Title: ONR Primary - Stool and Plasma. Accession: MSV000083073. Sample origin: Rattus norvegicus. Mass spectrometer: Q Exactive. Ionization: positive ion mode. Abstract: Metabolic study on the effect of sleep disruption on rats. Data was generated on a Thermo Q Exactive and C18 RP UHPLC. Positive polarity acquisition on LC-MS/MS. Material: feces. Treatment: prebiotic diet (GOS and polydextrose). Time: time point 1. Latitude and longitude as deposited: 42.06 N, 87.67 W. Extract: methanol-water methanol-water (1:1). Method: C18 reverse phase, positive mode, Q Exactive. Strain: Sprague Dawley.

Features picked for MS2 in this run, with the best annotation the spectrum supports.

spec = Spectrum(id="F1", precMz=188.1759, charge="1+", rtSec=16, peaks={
    55.0550: (80, "C4H7+"),
    58.0659: (84, "C3H8N+"),
    70.0658: (102, "C4H8N+"),
    72.0450: 35,
    72.0814: (999, "C4H10N+"),
    82.0657: 32,
    83.0497: (58, "C5H7O+"),
    84.0813: (208, "C5H10N+"),
    84.9603: 27,
    88.0762: (204, "C4H10NO+"),
    100.0761: (962, "C5H10NO+ (loss of C4H12N2)"),
    101.0601: 222,
    112.0759: 30,
    112.1123: (75, "C7H14N+ (loss of C2H8N2O)"),
    114.0916: (267, "C6H12NO+ (loss of C3H10N2)"),
    117.1024: (131, "C5H13N2O+ (loss of C4H9N)"),
    124.1121: 29,
    126.0914: 94,
    128.0707: 87,
    129.1023: (84, "C6H13N2O+ (loss of C3H9N)"),
    130.0863: 90,
    131.1180: (49, "C6H15N2O+ (loss of C3H7N)"),
    142.0863: 59,
    152.1069: 109,
    170.1175: 297,
    171.1491: (652, "C9H19N2O+ (loss of NH3)"),
    172.1528: 29,
    188.1756: (616, "C9H22N3O+ (precursor)")
})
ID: Ion C9H22N3O+, likely [M+H]+ of C9H21N3O; structure open. Estimated probability 0.99.
Ranked candidates for C9H21N3O [M+H]+: 0.28 N1-Acetylspermidine, CC(=O)NCCCNCCCCN; 0.72 other

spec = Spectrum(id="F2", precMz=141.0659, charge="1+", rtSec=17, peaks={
    56.9656: 35,
    70.0658: 18,
    81.0453: (304, "C4H5N2+ (loss of C2H4O2)"),
    82.0143: 18,
    82.0487: 10,
    82.0657: 20,
    84.0814: 24,
    86.9932: 30,
    95.0608: (202, "C5H7N2+ (loss of CH2O2)"),
    96.0448: (51, "C5H6NO+ (loss of CH3NO)"),
    96.0812: 16,
    99.0557: 19,
    100.0247: 147,
    105.0036: 92,
    110.0087: 13,
    112.9670: 14,
    117.9908: 14,
    118.0351: 63,
    119.0191: 40,
    122.0433: 16,
    122.0714: 11,
    123.0144: 25,
    123.0554: (999, "C6H7N2O+ (loss of H2O)"),
    124.0589: 43,
    128.0193: 130,
    136.0010: 15,
    141.0657: (346, "C6H9N2O2+ (precursor)")
})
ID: Ion C6H9N2O2+, likely [M+H]+ of C6H8N2O2; structure open. Estimated probability 0.96.
Ranked candidates for C6H8N2O2 [M+H]+: 0.47 imidazole propionate, O=C(O)CCc1c[nH]cn1; 0.05 2-(1,2-dihydropyrazin-2-yl)acetic acid, O=C(O)CC1C=NC=CN1; 0.48 other

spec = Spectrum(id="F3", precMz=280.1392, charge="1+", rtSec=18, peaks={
    55.0550: 29,
    70.0657: 31,
    72.0814: 18,
    81.0341: 32,
    83.0497: 22,
    84.0449: (21, "C4H6NO+"),
    84.0813: (180, "C5H10N+"),
    86.0970: 19,
    97.0288: (50, "C5H5O2+"),
    100.0761: (85, "C5H10NO+"),
    101.0601: 115,
    110.0715: 53,
    112.0759: (135, "C6H10NO+"),
    118.0865: (48, "C5H12NO2+"),
    127.0389: (21, "C6H7O3+"),
    128.0707: (32, "C6H10NO2+"),
    129.1021: 19,
    130.0863: (218, "C6H12NO2+"),
    142.0862: (47, "C7H12NO2+"),
    156.0763: 29,
    178.0865: 23,
    196.0967: (137, "C10H14NO3+ (loss of CH8O4)"),
    208.0961: 57,
    226.1070: (52, "C11H16NO4+ (loss of 3 H2O)"),
    244.1176: (172, "C11H18NO5+ (loss of 2 H2O)"),
    262.1284: (999, "C11H20NO6+ (loss of H2O)"),
    263.1320: 69,
    280.1392: (165, "C11H22NO7+ (precursor)")
})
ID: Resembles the [M+H]+ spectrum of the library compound (CC(CO)NC(C=O)C(O)C(O)C(O)CO, m/z 238.1285); the precursor differs by +C2H2O. 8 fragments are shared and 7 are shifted. That gives C11H21NO7 ([M+H]+). The formula is firmer than the structure.

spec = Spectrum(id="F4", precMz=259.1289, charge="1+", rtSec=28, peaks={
    56.0503: 32,
    70.0659: (146, "C4H8N+"),
    72.0815: (76, "C4H10N+"),
    84.0451: (58, "C4H6NO+"),
    84.0814: (999, "C5H10N+"),
    85.0847: 29,
    86.0970: (218, "C5H12N+"),
    100.0762: (42, "C5H10NO+"),
    101.0602: 36,
    102.0553: 28,
    112.0763: 34,
    114.0919: (72, "C6H12NO+"),
    116.0713: (50, "C5H10NO2+"),
    128.0710: 31,
    129.1024: (160, "C6H13N2O+"),
    130.0867: (148, "C6H12NO2+"),
    131.0193: 34,
    142.1226: (80, "C8H16NO+"),
    146.0927: 36,
    147.1130: (156, "C6H15N2O2+"),
    177.0252: 64,
    178.1232: 29,
    195.1130: (109, "C10H15N2O2+ (loss of CH2O2 + H2O)"),
    213.0240: 30,
    213.1235: (416, "C10H17N2O3+ (loss of CH2O2)"),
    214.1262: 30,
    242.1142: 34,
    259.1288: (188, "C11H19N2O5+ (precursor)")
})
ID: Ion C11H19N2O5+, likely [M+H]+ of C11H18N2O5; structure open. Likely class: Carboxylic acids and derivatives. Estimated probability 0.80.

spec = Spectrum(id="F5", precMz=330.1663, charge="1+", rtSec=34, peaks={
    56.0503: 33,
    70.0296: 38,
    70.0658: (999, "C4H8N+"),
    71.0694: 36,
    72.0815: (193, "C4H10N+"),
    84.0449: (78, "C4H6NO+"),
    84.0814: (437, "C5H10N+"),
    86.0970: (165, "C5H12N+"),
    88.0400: (40, "C3H6NO2+"),
    101.0601: 32,
    110.0717: 34,
    112.0763: 38,
    116.0709: (85, "C5H10NO2+"),
    118.0866: 38,
    127.0393: 39,
    129.1023: (72, "C6H13N2O+"),
    130.0865: (92, "C6H12NO2+"),
    139.0872: (42, "C7H11N2O+"),
    167.0814: (75, "C8H11N2O2+"),
    175.1193: 28,
    185.0921: (550, "C8H13N2O3+"),
    186.0943: 30,
    197.1281: 30,
    213.0870: (185, "C9H13N2O4+"),
    214.1078: (49, "C10H16NO4+"),
    215.1389: (160, "C10H19N2O3+"),
    284.1598: 63,
    330.1671: (195, "C14H24N3O6+ (precursor)")
})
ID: Ion C14H24N3O6+, likely [M+H]+ of C14H23N3O6; structure open. Estimated probability 0.98.

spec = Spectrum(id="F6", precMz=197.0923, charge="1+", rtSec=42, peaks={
    55.0551: (87, "C4H7+"),
    56.0503: (73, "C3H6N+"),
    70.0659: (173, "C4H8N+"),
    84.0450: (183, "C4H6NO+"),
    84.0813: (209, "C5H10N+"),
    86.0969: 153,
    89.0425: 289,
    95.0608: (171, "C5H7N2+"),
    96.0448: (130, "C5H6NO+"),
    97.0764: (293, "C5H9N2+"),
    101.0601: (86, "C5H9O2+ (loss of C4H4N2O)"),
    110.0717: 106,
    112.0874: 91,
    133.0764: (92, "C8H9N2+ (loss of CH2O2 + H2O)"),
    134.0965: 130,
    138.0919: (89, "C8H12NO+ (loss of CHNO2)"),
    149.0710: (178, "C8H9N2O+ (loss of CH4O2)"),
    150.0913: 73,
    151.0867: (146, "C8H11N2O+ (loss of CH2O2)"),
    152.0706: (70, "C8H10NO2+ (loss of CH3NO)"),
    153.1026: (84, "C8H13N2O+ (loss of CO2)"),
    161.0712: (120, "C9H9N2O+ (loss of 2 H2O)"),
    167.0814: (306, "C8H11N2O2+ (loss of CH2O)"),
    168.1023: 82,
    174.9854: 107,
    179.0817: (565, "C9H11N2O2+ (loss of H2O)"),
    180.0853: 79,
    197.0923: (999, "C9H13N2O3+ (precursor)")
})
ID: Tentative composition C9H13N2O3+. Estimated probability 0.80.

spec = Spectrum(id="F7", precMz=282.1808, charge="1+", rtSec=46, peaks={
    55.0551: (209, "C4H7+"),
    55.8961: 82,
    70.0658: (213, "C4H8N+"),
    72.0816: (110, "C4H10N+"),
    83.0497: (86, "C5H7O+"),
    83.0609: (233, "C4H7N2+"),
    84.0813: (678, "C5H10N+"),
    86.0970: (207, "C5H12N+"),
    101.0601: (326, "C5H9O2+"),
    110.0717: (137, "C5H8N3+"),
    121.0761: (221, "C7H9N2+"),
    129.1011: 91,
    130.0864: (214, "C6H12NO2+"),
    135.0918: (269, "C8H11N2+"),
    136.0616: 139,
    138.0912: (162, "C8H12NO+"),
    147.0916: (275, "C9H11N2+"),
    156.1019: (499, "C8H14NO2+"),
    156.8354: 94,
    165.1021: (999, "C9H13N2O+"),
    182.0817: (276, "C9H12NO3+"),
    183.0990: 127,
    183.1127: (558, "C9H15N2O2+ (loss of C5H9NO)"),
    246.0530: 109,
    246.1608: (312, "C14H20N3O+ (loss of 2 H2O)"),
    264.1712: (350, "C14H22N3O2+ (loss of H2O)"),
    265.8882: 108,
    282.1808: (696, "C14H24N3O3+ (precursor)")
})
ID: The ion is C14H24N3O3+. Estimated probability 0.94.

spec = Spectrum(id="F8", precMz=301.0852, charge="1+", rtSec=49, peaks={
    67.0140: 66,
    70.0658: (353, "C4H8N+"),
    72.0815: (204, "C4H10N+"),
    82.0658: (61, "C5H8N+"),
    84.0816: (369, "C5H10N+"),
    86.0969: (410, "C5H12N+"),
    90.0237: 58,
    98.0608: (68, "C5H8NO+"),
    116.0710: (190, "C5H10NO2+"),
    124.0767: (67, "C7H10NO+"),
    126.0552: (214, "C6H8NO2+"),
    128.0708: (140, "C6H10NO2+"),
    138.0372: (135, "C7H8NS+"),
    142.0865: (194, "C7H12NO2+"),
    156.0475: (78, "C7H10NOS+"),
    184.0428: (999, "C8H10NO2S+"),
    211.1083: (80, "C10H15N2O3+ (loss of C2H2O2S)"),
    237.0706: (108, "C11H13N2O2S+ (loss of CH2O2 + H2O)"),
    255.0789: 194,
    273.0905: (247, "C11H17N2O4S+ (loss of CO)"),
    283.0736: 74,
    301.0856: (438, "C12H17N2O5S+ (precursor)")
})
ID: Ion C12H17N2O5S+, likely [M+H]+ of C12H16N2O5S; structure open. Estimated probability 0.75.

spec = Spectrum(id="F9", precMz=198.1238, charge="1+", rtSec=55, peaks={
    70.0660: (31, "C4H8N+"),
    72.0813: (38, "C4H10N+"),
    82.0660: (31, "C5H8N+"),
    84.0815: (217, "C5H10N+"),
    86.0970: (56, "C5H12N+"),
    89.0424: 212,
    99.0887: 26,
    102.9612: 28,
    112.0872: (69, "C5H10N3+ (loss of C4H6O2)"),
    124.0399: (43, "C6H6NO2+ (loss of C3H10N2)"),
    130.0864: (43, "C6H12NO2+ (loss of C3H4N2)"),
    134.0965: 402,
    135.1004: 132,
    151.0866: (55, "C8H11N2O+ (loss of CH5NO)"),
    152.0711: (30, "C8H10NO2+ (loss of CH6N2)"),
    152.1069: 49,
    174.9850: 162,
    180.1132: (659, "C9H14N3O+ (loss of H2O)"),
    198.1243: (999, "C9H16N3O2+ (precursor)")
})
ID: Ion C9H16N3O2+, likely [M+H]+ of C9H15N3O2; structure open. Estimated probability 0.82.
Ranked candidates for C9H15N3O2 [M+H]+: 0.19 O=C(O)CCCNCCc1cnc[nH]1 (in silico); 0.81 other

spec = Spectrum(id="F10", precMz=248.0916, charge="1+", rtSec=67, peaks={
    55.0550: (51, "C4H7+"),
    56.0503: (66, "C3H6N+"),
    62.0612: 44,
    70.0657: (79, "C4H8N+"),
    72.0812: 50,
    72.9952: 49,
    84.0813: (181, "C5H10N+"),
    84.8999: 44,
    99.9780: 60,
    119.0492: (48, "C8H7O+"),
    123.0445: (89, "C7H7O2+"),
    131.0529: 53,
    147.0448: (55, "C9H7O2+"),
    148.0757: (114, "C9H10NO+"),
    165.0550: (76, "C9H9O3+ (loss of C4H5NO)"),
    202.0862: (999, "C12H12NO2+ (loss of CH2O2)"),
    203.0897: 73,
    231.1133: 112
})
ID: Ion C13H14NO4+, likely [M+H]+ of C13H13NO4; structure open. Estimated probability 0.85.
Ranked candidates for C13H13NO4 [M+H]+: 0.45 2-(but-2-ynoylamino)-3-(4-hydroxyphenyl)propanoic acid, CC#CC(=O)NC(Cc1ccc(O)cc1)C(=O)O; 0.55 other

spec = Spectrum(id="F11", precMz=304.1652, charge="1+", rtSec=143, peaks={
    55.0551: (72, "C4H7+"),
    70.0659: (226, "C4H8N+"),
    72.0817: (127, "C4H10N+"),
    81.0341: (132, "C5H5O+"),
    82.0658: (155, "C5H8N+"),
    84.0451: (115, "C4H6NO+"),
    84.0815: (602, "C5H10N+"),
    86.0971: (341, "C5H12N+"),
    98.0971: (72, "C6H12N+"),
    100.0761: (222, "C5H10NO+"),
    101.0599: (82, "C5H9O2+"),
    110.0716: (76, "C5H8N3+"),
    116.0708: (118, "C5H10NO2+"),
    118.0871: (116, "C5H12NO2+"),
    120.0815: (125, "C8H10N+"),
    128.0693: 76,
    130.0505: (78, "C5H8NO3+"),
    130.0865: (153, "C6H12NO2+"),
    132.0811: (357, "C9H10N+"),
    144.0808: (999, "C10H10N+"),
    144.1017: (104, "C7H14NO2+"),
    144.1385: (68, "C8H18NO+"),
    155.0810: (69, "C7H11N2O2+"),
    159.0918: (552, "C10H11N2+"),
    170.0600: (555, "C11H8NO+"),
    287.1389: (804, "C16H19N2O3+ (loss of NH3)"),
    288.1407: 67,
    304.1674: (154, "C16H22N3O3+ (precursor)")
})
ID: Ion C16H22N3O3+, likely [M+H]+ of C16H21N3O3; structure open. Likely class: Carboxylic acids and derivatives. Estimated probability 0.87.
Ranked candidates for C16H21N3O3 [M+H]+: 0.40 tryptophylvaline, CC(C)C(NC(=O)C(N)Cc1c[nH]c2ccccc12)C(=O)O; 0.06 CCCC(NC(=O)C(N)Cc1c[nH]c2ccccc12)C(=O)O (in silico); 0.54 other

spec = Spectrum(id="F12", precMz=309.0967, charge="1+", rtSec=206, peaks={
    59.0500: 32,
    67.0551: (55, "C5H7+"),
    69.0342: 34,
    69.0707: 37,
    79.0549: 34,
    81.0706: (93, "C6H9+"),
    84.0815: 46,
    93.0704: (53, "C7H9+"),
    95.0497: (121, "C6H7O+"),
    95.0863: 33,
    105.0700: 26,
    107.0862: (46, "C8H11+"),
    109.0650: (48, "C7H9O+"),
    119.0496: (44, "C8H7O+"),
    121.1020: 29,
    123.0811: 40,
    125.0962: 27,
    135.1172: 24,
    137.0960: 27,
    145.1015: 29,
    147.0442: (999, "C9H7O2+"),
    148.0477: 52,
    177.1282: 25,
    219.1133: 98,
    228.0479: 31,
    273.1855: 52,
    291.1935: 82,
    309.0985: (37, "C15H17O7+ (precursor)")
})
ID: The ion is C15H17O7+. Estimated probability 1.00.

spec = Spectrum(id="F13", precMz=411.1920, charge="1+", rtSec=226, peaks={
    54.9133: 79,
    68.9585: 63,
    70.0659: (166, "C4H8N+"),
    72.0816: (99, "C4H10N+"),
    103.9785: 100,
    118.8723: 96,
    125.0962: (101, "C8H13O+"),
    126.1400: 101,
    138.0920: (82, "C8H12NO+"),
    145.0287: (167, "C9H5O2+"),
    146.8100: 107,
    147.0440: (302, "C9H7O2+"),
    177.0546: (999, "C10H9O3+"),
    189.1120: (97, "C9H17O4+"),
    235.1438: (374, "C13H19N2O2+"),
    235.1674: 99,
    265.1549: (182, "C14H21N2O3+"),
    393.2224: 121
})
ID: Ion C23H27N2O5+, likely [M+H]+ of C23H26N2O5; structure open. Estimated probability 0.93.
Ranked candidates for C23H26N2O5 [M+H]+: 0.52 COc1cc(C=CC(=O)NCCCCNC(=O)C=Cc2ccc(O)cc2)ccc1O; 0.06 Coumaroyl feruloylputrescine, COc1cc(C=CC(=O)N(CCCCN)C(=O)C=Cc2ccc(O)cc2)ccc1O; 0.42 other

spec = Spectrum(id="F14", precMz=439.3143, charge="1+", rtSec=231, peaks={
    70.0655: (24, "C4H8N+"),
    72.0814: (40, "C4H10N+"),
    84.0813: (102, "C5H10N+"),
    86.0969: (31, "C5H12N+"),
    95.0860: (26, "C7H11+"),
    121.1016: (27, "C9H13+"),
    130.9869: 25,
    135.1161: (26, "C10H15+"),
    183.7903: 22,
    293.0605: 23,
    439.3142: (999, "C22H44N2NaO5+ (precursor)")
})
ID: The ion is C22H44N2NaO5+. This ion alone may not settle the call. Estimated probability 0.97.

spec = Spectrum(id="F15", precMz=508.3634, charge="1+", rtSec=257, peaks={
    69.1016: 11,
    81.0705: 18,
    100.0762: (999, "C5H10NO+"),
    101.0600: (70, "C5H9O2+"),
    118.0866: (180, "C5H12NO2+"),
    147.1170: 22,
    148.1199: 15,
    159.1171: 23,
    161.1327: 37,
    199.1488: 23,
    200.1279: 29,
    223.1492: 17,
    225.1636: 17,
    285.8780: 16,
    319.2435: 26,
    337.2511: 33,
    454.3311: (62, "C29H44NO3+ (loss of 3 H2O)"),
    472.3432: (116, "C29H46NO4+ (loss of 2 H2O)"),
    490.3553: 20
})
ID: Ion C29H50NO6+, likely [M+H]+ of C29H49NO6; structure open. Likely class: Steroids and steroid derivatives. Estimated probability 0.97.

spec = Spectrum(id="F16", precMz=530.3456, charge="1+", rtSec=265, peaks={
    62.9891: 41,
    116.0709: (72, "C5H10NO2+"),
    145.0647: (101, "C10H9O+"),
    530.3477: (999, "C29H49NNaO6+ (precursor)")
})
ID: The ion is C29H49NNaO6+. This ion alone may not settle the call. Estimated probability 0.93.

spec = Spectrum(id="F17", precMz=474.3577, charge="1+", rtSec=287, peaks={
    81.0705: 37,
    95.0859: 20,
    100.0761: (999, "C5H10NO+"),
    101.0602: (67, "C5H9O2+"),
    101.0795: 24,
    105.0705: 20,
    107.0857: 23,
    118.0865: (189, "C5H12NO2+"),
    119.0858: 25,
    121.1014: 18,
    133.1013: 25,
    135.1169: 22,
    147.1167: 24,
    149.1327: 25,
    159.1168: 32,
    161.1326: (49, "C12H17+"),
    175.1484: 28,
    177.1270: 19,
    200.1281: 37,
    201.1640: 36,
    202.1218: 14,
    215.1794: 20,
    280.1906: 17,
    321.2571: 35,
    339.2688: (50, "C24H35O+"),
    456.3470: (226, "C29H46NO3+ (loss of H2O)"),
    457.3515: 19,
    474.3538: (56, "C29H48NO4+ (precursor)")
})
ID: The ion is C29H48NO4+. Likely class: Steroids and steroid derivatives. Estimated probability 1.00.

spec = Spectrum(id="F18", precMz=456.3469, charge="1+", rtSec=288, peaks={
    81.0705: (50, "C6H9+"),
    93.0705: (56, "C7H9+"),
    95.0860: (98, "C7H11+"),
    100.0761: (999, "C5H10NO+"),
    101.0601: (59, "C5H9O2+"),
    107.0859: (61, "C8H11+"),
    109.1017: (41, "C8H13+"),
    118.0868: (189, "C5H12NO2+"),
    119.0860: (44, "C9H11+"),
    121.1014: (41, "C9H13+"),
    123.1174: 28,
    133.1017: (62, "C10H13+"),
    135.1167: (72, "C10H15+"),
    145.1012: 33,
    147.1171: (59, "C11H15+"),
    149.1327: 32,
    159.1172: (58, "C12H15+"),
    161.1327: (80, "C12H17+"),
    173.1329: (54, "C13H17+"),
    175.1485: (45, "C13H19+"),
    187.1485: (52, "C14H19+"),
    189.1632: 30,
    191.1429: 29,
    199.1485: 39,
    200.1268: 30,
    201.1640: 32,
    215.1808: 34,
    456.3493: (160, "C29H46NO3+ (precursor)")
})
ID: Tentative composition C29H46NO3+. May be an in-source fragment. Estimated probability 0.85. May be an in-source fragment of F17.

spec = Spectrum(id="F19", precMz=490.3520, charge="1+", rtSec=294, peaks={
    100.0762: (999, "C5H10NO+"),
    111.0804: (42, "C7H11O+"),
    118.0865: (127, "C5H12NO2+"),
    129.9020: 34,
    138.1139: 34,
    166.1589: 32,
    439.6594: 41,
    463.2376: 56,
    472.3427: (199, "C29H46NO4+ (loss of H2O)"),
    481.2545: 55
})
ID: Precursor ion composition C29H48NO5+; no structure assigned.

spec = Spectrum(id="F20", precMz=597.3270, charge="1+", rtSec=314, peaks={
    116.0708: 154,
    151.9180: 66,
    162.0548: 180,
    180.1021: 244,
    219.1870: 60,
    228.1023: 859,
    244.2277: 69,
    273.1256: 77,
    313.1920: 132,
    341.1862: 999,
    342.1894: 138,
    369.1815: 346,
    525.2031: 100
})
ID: No confident match or formula.

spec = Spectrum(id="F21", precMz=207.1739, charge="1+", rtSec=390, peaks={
    57.0706: (96, "C4H9+"),
    67.0549: (123, "C5H7+"),
    69.0705: (60, "C5H9+"),
    79.0547: (54, "C6H7+"),
    81.0706: (219, "C6H9+"),
    84.9603: 94,
    85.0653: (82, "C5H9O+"),
    91.0547: (66, "C7H7+"),
    93.0703: (121, "C7H9+"),
    95.0860: (277, "C7H11+"),
    105.0703: (144, "C8H9+"),
    107.0859: (210, "C8H11+"),
    109.1015: (330, "C8H13+ (loss of C6H10O)"),
    115.9641: 88,
    119.0856: (217, "C9H11+ (loss of C5H12O)"),
    121.1015: (126, "C9H13+ (loss of C5H10O)"),
    123.1172: (135, "C9H15+ (loss of C5H8O)"),
    133.1013: (336, "C10H13+ (loss of C4H10O)"),
    135.1169: (115, "C10H15+ (loss of C4H8O)"),
    143.9965: 70,
    147.1169: (240, "C11H15+ (loss of C3H8O)"),
    149.1323: (124, "C11H17+ (loss of C3H6O)"),
    161.1322: (122, "C12H17+ (loss of C2H6O)"),
    163.1478: (164, "C12H19+ (loss of C2H4O)"),
    189.1638: (729, "C14H21+ (loss of H2O)"),
    190.1675: 53,
    203.0593: 107,
    207.1743: (999, "C14H23O+ (precursor)")
})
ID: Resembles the [M+H]+ spectrum of b-Caryophyllene oxide (C=C1CCC2OC2(C)CCC2C1CC2(C)C, m/z 221.1900); the precursor differs by -CH2. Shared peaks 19, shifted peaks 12. Formula C14H22O, [M+H]+. Suggests one CH2 fewer (demethylated form or lower homolog). Treat the relationship as a lead only.
